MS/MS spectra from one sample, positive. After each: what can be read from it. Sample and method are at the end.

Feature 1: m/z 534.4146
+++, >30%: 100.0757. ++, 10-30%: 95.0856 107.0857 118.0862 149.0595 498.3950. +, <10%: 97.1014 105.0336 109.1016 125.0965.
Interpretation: C32H56NO5+; most likely C32H55NO5 as [M+H]+. No structure assigned. Class: Steroids and steroid derivatives. Confidence 0.80. Observed at 243 s.
Peak formulas, by exact mass: 498.3950: C32H52NO3+; 149.0595: C9H9O2+; 125.0965: C8H13O+; 118.0862: C5H12NO2+; 109.1016: C8H13+; 107.0857: C8H11+; 105.0336: C7H5O+; 100.0757: C5H10NO+; 97.1014: C7H13+; 95.0856: C7H11+

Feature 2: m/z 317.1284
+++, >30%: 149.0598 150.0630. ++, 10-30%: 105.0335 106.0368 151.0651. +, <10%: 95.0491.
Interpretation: No confident match or formula. Observed at 243 s.

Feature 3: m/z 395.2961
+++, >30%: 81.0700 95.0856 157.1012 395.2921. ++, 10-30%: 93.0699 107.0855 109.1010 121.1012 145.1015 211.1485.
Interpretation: Ion formula C27H39O2+; adduct and structure open. Class: Steroids and steroid derivatives. Confidence 1.00. Observed at 250 s.
Peak formulas, by exact mass: 395.2921: C27H39O2+ precursor; 211.1485: C16H19+; 157.1012: C12H13+; 145.1015: C11H13+; 121.1012: C9H13+; 109.1010: C8H13+; 107.0855: C8H11+; 95.0856: C7H11+; 93.0699: C7H9+; 81.0700: C6H9+

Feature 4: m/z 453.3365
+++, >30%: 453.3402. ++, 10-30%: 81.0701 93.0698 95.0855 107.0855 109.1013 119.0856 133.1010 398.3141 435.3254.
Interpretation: No annotation. Observed at 251 s.

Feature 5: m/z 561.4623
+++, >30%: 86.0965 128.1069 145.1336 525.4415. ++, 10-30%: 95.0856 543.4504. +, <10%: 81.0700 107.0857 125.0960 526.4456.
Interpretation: C34H61N2O4+; most likely C34H60N2O4 as [M+H]+. No structure assigned. Class: Steroids and steroid derivatives. Confidence 0.93. Observed at 255 s.
Peak formulas, by exact mass: 543.4504: C34H59N2O3+; 525.4415: C34H57N2O2+; 145.1336: C7H17N2O+; 128.1069: C7H14NO+; 125.0960: C8H13O+; 107.0857: C8H11+; 95.0856: C7H11+; 86.0965: C5H12N+; 81.0700: C6H9+
Structure candidates for C34H60N2O4 [M+H]+, most likely first: CC(=O)NCCCCCNC(=O)C(C)CCCC(C)C1CCC2C3CCC4CC(O)CCC4(C)C3CC(O)C12C (in silico) (0.10); something else (0.90)

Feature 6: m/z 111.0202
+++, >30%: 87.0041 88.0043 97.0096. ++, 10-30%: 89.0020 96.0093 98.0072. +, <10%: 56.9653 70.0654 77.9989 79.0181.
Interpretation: Unknown. Observed at 262 s.

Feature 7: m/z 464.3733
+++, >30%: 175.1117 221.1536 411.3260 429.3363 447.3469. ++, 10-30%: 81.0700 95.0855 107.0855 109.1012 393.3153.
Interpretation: Ion formula probably C28H50NO4+. Class: Steroids and steroid derivatives. Confidence 0.89. Observed at 263 s.
Peak formulas, by exact mass: 447.3469: C28H47O4+; 429.3363: C28H45O3+; 411.3260: C28H43O2+; 393.3153: C28H41O+; 221.1536: C14H21O2+; 175.1117: C12H15O+; 109.1012: C8H13+; 107.0855: C8H11+; 95.0855: C7H11+; 81.0700: C6H9+

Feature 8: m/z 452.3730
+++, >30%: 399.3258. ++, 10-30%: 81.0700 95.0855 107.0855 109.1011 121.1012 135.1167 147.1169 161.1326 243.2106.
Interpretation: C27H50NO4+; most likely C27H46O4 as [M+NH4]+. No structure assigned. Class: Steroids and steroid derivatives. Confidence 0.93. Observed at 264 s.
Peak formulas, by exact mass: 399.3258: C27H43O2+; 243.2106: C18H27+; 161.1326: C12H17+; 147.1169: C11H15+; 135.1167: C10H15+; 121.1012: C9H13+; 109.1011: C8H13+; 107.0855: C8H11+; 95.0855: C7H11+; 81.0700: C6H9+
Structure candidates for C27H46O4 [M+NH4]+, most likely first: 3beta,7beta-Dihydroxy-5beta-cholestan-26-oic acid, CC(CCCC(C)C1CCC2C3C(O)CC4CC(O)CCC4(C)C3CCC12C)C(=O)O (0.29); 3beta,12alpha-Dihydroxy-5beta-cholestan-26-oic acid, CC(CCCC(C)C1CCC2C3CCC4CC(O)CCC4(C)C3CC(O)C12C)C(=O)O (0.10); something else (0.61)

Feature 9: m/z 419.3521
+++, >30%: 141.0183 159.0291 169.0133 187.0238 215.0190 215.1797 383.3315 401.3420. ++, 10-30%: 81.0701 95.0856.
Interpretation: Ion formula C27H47O3+; adduct and structure open. Class: Steroids and steroid derivatives. Confidence 0.99. Observed at 278 s.
Peak formulas, by exact mass: 401.3420: C27H45O2+; 383.3315: C27H43O+; 215.1797: C16H23+; 95.0856: C7H11+; 81.0701: C6H9+
Structure candidates for C27H46O3 [M+H]+, most likely first: 20,22-dihydroxycholesterol, CC(C)CCC(O)C(C)(O)C1CCC2C3CC=C4CC(O)CCC4(C)C3CCC21C (0.25); cholest-5-ene-3beta,7alpha,26-triol, CC(CO)CCCC(C)C1CCC2C3C(O)C=C4CC(O)CCC4(C)C3CCC12C (0.15); cholestan-6-oxo-3,5-diol (LMST01010126), CC(C)CCCC(C)C1CCC2C3CC(=O)C4(O)CC(O)CCC4(C)C3CCC12C (0.10); something else (0.50)

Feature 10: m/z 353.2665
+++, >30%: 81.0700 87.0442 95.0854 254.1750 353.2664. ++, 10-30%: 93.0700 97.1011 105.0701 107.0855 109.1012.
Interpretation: Level 3: C21H36O4 | [M+H]+ | MG 18:3 or isomer. Double-bond position and branching are not determined. Class: monoacylglycerol. Observed at 281 s.
Peak formulas, by exact mass: 353.2664: C21H37O4+ precursor; 109.1012: C8H13+; 107.0855: C8H11+; 105.0701: C8H9+; 97.1011: C7H13+; 95.0854: C7H11+; 93.0700: C7H9+; 81.0700: C6H9+

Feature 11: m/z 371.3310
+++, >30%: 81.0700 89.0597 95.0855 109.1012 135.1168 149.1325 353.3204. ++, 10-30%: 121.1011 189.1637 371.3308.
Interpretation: Ion formula C26H43O+; adduct and structure open. Class: Steroids and steroid derivatives. Confidence 0.94. Observed at 284 s.
Peak formulas, by exact mass: 371.3308: C26H43O+ precursor; 353.3204: C26H41+; 189.1637: C14H21+; 149.1325: C11H17+; 135.1168: C10H15+; 121.1011: C9H13+; 109.1012: C8H13+; 95.0855: C7H11+; 81.0700: C6H9+
Structure candidates for C26H42O [M+H]+, most likely first: CC(=O)C=CCC(C)C1CCC2C3CCC4CCCCC4(C)C3CCC12C (0.09); C=CC(=O)CCC(C)C1CCC2C3CCC4CCCCC4(C)C3CCC12C (in silico) (0.08); something else (0.83)

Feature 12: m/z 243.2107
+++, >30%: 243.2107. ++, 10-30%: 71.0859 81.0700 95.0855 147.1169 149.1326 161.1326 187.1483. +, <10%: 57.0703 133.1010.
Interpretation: Ion formula C18H27+; adduct and structure open. Confidence 1.00. Observed at 284 s.
Peak formulas, by exact mass: 243.2107: C18H27+ precursor; 187.1483: C14H19+; 161.1326: C12H17+; 149.1326: C11H17+; 147.1169: C11H15+; 133.1010: C10H13+; 95.0855: C7H11+; 81.0700: C6H9+; 71.0859: C5H11+; 57.0703: C4H9+

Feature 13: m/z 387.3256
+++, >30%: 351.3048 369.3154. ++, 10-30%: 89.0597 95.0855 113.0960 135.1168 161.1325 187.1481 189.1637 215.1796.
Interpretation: Ion formula C26H43O2+; adduct and structure open. Class: Steroids and steroid derivatives. Confidence 1.00. Observed at 287 s.
Peak formulas, by exact mass: 369.3154: C26H41O+; 351.3048: C26H39+; 215.1796: C16H23+; 189.1637: C14H21+; 187.1481: C14H19+; 161.1325: C12H17+; 135.1168: C10H15+; 113.0960: C7H13O+; 95.0855: C7H11+
Structure candidates for C26H42O2 [M+H]+, most likely first: CC(=O)CCCC(C)C1CCC2C3CC=C4CC(O)CCC4(C)C3CCC12C (0.08); CCC(=O)CCC(C)C1CCC2C3CC=C4CC(O)CCC4(C)C3CCC12C (0.06); something else (0.86)

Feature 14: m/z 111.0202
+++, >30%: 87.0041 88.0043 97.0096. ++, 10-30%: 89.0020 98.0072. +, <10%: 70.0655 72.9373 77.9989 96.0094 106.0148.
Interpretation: No annotation. Observed at 290 s.

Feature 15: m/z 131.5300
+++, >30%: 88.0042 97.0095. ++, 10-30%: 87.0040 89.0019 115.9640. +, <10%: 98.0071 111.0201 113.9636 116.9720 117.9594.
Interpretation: Not annotated. Observed at 300 s.

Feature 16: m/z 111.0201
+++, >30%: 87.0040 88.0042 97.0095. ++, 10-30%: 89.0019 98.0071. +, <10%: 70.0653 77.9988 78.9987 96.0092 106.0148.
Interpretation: No confident match or formula. Observed at 301 s.

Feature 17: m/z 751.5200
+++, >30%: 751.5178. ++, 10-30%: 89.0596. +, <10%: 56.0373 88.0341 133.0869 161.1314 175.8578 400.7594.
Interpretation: Unassigned. Observed at 305 s.

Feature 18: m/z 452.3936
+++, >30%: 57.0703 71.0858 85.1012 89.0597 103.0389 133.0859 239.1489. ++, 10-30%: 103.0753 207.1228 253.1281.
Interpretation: C24H54NO6+; most likely C24H50O6 as [M+NH4]+. No structure assigned. Confidence 0.93. Observed at 305 s.
Peak formulas, by exact mass: 239.1489: C10H23O6+; 207.1228: C9H19O5+; 103.0753: C5H11O2+; 103.0389: C4H7O3+; 85.1012: C6H13+; 71.0858: C5H11+; 57.0703: C4H9+
Structure candidates for C24H50O6 [M+NH4]+, most likely first: CCCCCCCCCCCCCCOCCOCCOCCOCCOCCO (0.49); something else (0.51)

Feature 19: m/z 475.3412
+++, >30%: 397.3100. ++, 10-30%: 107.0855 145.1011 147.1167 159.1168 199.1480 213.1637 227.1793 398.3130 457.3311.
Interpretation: Ion formula C29H47O5+; adduct and structure open. Class: Steroids and steroid derivatives. Confidence 0.99. Observed at 309 s.
Peak formulas, by exact mass: 457.3311: C29H45O4+; 397.3100: C27H41O2+; 227.1793: C17H23+; 213.1637: C16H21+; 199.1480: C15H19+; 159.1168: C12H15+; 147.1167: C11H15+; 145.1011: C11H13+; 107.0855: C8H11+

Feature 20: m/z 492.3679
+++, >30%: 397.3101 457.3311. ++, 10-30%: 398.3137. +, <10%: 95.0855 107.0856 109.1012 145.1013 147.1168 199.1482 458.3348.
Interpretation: C29H50NO5+; most likely C29H46O5 as [M+NH4]+. No structure assigned. Class: Steroids and steroid derivatives. Confidence 0.95. Observed at 310 s.
Peak formulas, by exact mass: 457.3311: C29H45O4+; 397.3101: C27H41O2+; 199.1482: C15H19+; 147.1168: C11H15+; 145.1013: C11H13+; 109.1012: C8H13+; 107.0856: C8H11+; 95.0855: C7H11+

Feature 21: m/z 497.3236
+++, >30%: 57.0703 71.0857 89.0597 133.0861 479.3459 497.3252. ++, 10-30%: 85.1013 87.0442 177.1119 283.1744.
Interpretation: Ion formula C29H46NaO5+; adduct and structure open. Another ion of the same compound would help confirm this. Confidence 0.97. Observed at 310 s.
Peak formulas, by exact mass: 497.3252: C29H46NaO5+ precursor; 87.0442: C4H7O2+; 85.1013: C6H13+; 71.0857: C5H11+; 57.0703: C4H9+

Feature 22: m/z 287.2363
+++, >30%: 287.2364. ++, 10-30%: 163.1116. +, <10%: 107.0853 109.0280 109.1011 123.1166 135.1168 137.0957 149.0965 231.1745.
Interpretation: C20H31O+; most likely C20H30O as [M+H]+. No structure assigned. Class: Prenol lipids. Confidence 0.91. Observed at 320 s.
Peak formulas, by exact mass: 287.2364: C20H31O+ precursor; 231.1745: C16H23O+; 163.1116: C11H15O+; 149.0965: C10H13O+; 137.0957: C9H13O+; 135.1168: C10H15+; 123.1166: C9H15+; 109.1011: C8H13+; 107.0853: C8H11+

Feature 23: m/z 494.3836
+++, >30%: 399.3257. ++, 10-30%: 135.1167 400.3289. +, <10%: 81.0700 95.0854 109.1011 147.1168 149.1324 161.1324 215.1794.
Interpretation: C29H52NO5+; most likely C29H48O5 as [M+NH4]+. No structure assigned. Class: Steroids and steroid derivatives. Confidence 0.98. Observed at 321 s.
Peak formulas, by exact mass: 399.3257: C27H43O2+; 215.1794: C16H23+; 161.1324: C12H17+; 149.1324: C11H17+; 147.1168: C11H15+; 135.1167: C10H15+; 109.1011: C8H13+; 95.0854: C7H11+; 81.0700: C6H9+

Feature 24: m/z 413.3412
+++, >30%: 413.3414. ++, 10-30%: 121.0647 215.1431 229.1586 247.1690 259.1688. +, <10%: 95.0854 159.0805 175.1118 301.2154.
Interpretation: Ion formula C28H45O2+; adduct and structure open. Confidence 0.99. Observed at 323 s.
Peak formulas, by exact mass: 413.3414: C28H45O2+ precursor; 301.2154: C20H29O2+; 259.1688: C17H23O2+; 247.1690: C16H23O2+; 229.1586: C16H21O+; 215.1431: C15H19O+; 175.1118: C12H15O+; 159.0805: C11H11O+; 121.0647: C8H9O+; 95.0854: C7H11+

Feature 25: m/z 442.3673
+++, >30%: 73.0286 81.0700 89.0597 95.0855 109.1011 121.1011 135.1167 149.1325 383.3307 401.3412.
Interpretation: Ion formula C29H48NO2+; adduct and structure open. Another ion of the same compound would help confirm this. Confidence 0.97. Observed at 324 s.
Peak formulas, by exact mass: 401.3412: C27H45O2+; 383.3307: C27H43O+; 149.1325: C11H17+; 135.1167: C10H15+; 121.1011: C9H13+; 109.1011: C8H13+; 95.0855: C7H11+; 81.0700: C6H9+; 73.0286: C3H5O2+

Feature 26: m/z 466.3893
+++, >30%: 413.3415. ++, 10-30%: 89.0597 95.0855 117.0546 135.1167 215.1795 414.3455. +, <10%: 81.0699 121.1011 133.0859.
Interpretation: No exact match. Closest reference: ChenoDeoxyCholic acid, CC(CCC(=O)O)C1CCC2C3C(O)CC4CC(O)CCC4(C)C3CCC12C ([M+NH4]+ 410.3265), shifted by +56.0626 (+C4H8). 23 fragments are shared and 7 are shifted. Likely C28H48O4, observed as [M+NH4]+. The scaffold is a hypothesis. Observed at 324 s.
Peak formulas, by exact mass: 413.3415: C28H45O2+; 215.1795: C16H23+; 135.1167: C10H15+; 121.1011: C9H13+; 95.0855: C7H11+; 81.0699: C6H9+

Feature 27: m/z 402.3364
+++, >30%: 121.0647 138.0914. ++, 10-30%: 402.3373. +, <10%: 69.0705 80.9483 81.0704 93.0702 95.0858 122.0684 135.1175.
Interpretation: C26H44NO2+; most likely C26H43NO2 as [M+H]+. No structure assigned. Class: Phenols. Confidence 0.93. Observed at 330 s.
Peak formulas, by exact mass: 402.3373: C26H44NO2+ precursor; 138.0914: C8H12NO+; 121.0647: C8H9O+

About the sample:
Source given for the study: environmental samples
Instrument: Q Exactive
Preparation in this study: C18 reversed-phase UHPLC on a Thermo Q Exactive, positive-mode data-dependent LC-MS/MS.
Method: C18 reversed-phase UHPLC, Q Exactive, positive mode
Project: EMP 500 Metabolomics
